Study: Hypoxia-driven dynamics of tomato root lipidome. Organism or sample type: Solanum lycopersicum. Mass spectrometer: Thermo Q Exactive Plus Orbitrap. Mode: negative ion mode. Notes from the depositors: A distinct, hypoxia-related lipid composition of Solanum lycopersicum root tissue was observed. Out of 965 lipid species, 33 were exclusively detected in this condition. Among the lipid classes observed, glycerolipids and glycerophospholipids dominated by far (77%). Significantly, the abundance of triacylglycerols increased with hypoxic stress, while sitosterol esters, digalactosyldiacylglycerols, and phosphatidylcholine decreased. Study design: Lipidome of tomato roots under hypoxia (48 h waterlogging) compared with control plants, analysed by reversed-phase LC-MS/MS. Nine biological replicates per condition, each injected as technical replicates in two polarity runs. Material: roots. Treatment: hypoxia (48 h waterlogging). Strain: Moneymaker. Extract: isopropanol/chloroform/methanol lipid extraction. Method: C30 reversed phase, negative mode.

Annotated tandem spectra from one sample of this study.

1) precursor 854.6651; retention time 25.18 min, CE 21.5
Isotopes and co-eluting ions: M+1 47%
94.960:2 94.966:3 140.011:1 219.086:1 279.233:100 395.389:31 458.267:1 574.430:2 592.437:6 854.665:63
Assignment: Level 3: PE 18:2_26:0 | C49H94NO8P | [M-H]-. Chain lengths come from the fragments; sn-positions and double-bond positions are open.
Annotated peaks: 854.665 C49H93NO8P- precursor | 395.389 C26H51O2- | 279.233 C18H31O2-

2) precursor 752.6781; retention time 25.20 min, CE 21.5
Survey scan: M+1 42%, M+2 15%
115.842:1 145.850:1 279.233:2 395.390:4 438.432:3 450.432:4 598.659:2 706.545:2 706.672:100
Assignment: The ion is C46H90NO6-. Confidence 1.00.
Annotated peaks: 706.672 C45H88NO4- | 450.432 C29H56NO2-

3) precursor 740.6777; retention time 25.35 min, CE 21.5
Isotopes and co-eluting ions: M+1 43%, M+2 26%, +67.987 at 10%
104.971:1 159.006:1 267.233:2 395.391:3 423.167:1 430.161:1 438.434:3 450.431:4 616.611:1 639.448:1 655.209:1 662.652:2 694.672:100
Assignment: The ion is C45H90NO6-. Confidence 1.00.
Annotated peaks: 694.672 C44H88NO4-

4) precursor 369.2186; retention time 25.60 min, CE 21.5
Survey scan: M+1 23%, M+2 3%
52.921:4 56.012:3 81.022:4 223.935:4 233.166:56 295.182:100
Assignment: Tentative composition C22H29N2O3-. Confidence 0.54.
Annotated peaks: 295.182 C19H23N2O- | 233.166 C14H21N2O-

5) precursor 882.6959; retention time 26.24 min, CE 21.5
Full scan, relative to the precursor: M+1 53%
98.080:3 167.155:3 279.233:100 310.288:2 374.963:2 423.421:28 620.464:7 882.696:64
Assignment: [M-H]- of PE 46:2, C51H98NO8P. Confidence 0.91.
Annotated peaks: 882.696 C51H97NO8P- precursor | 423.421 C28H55O2- | 279.233 C18H31O2-
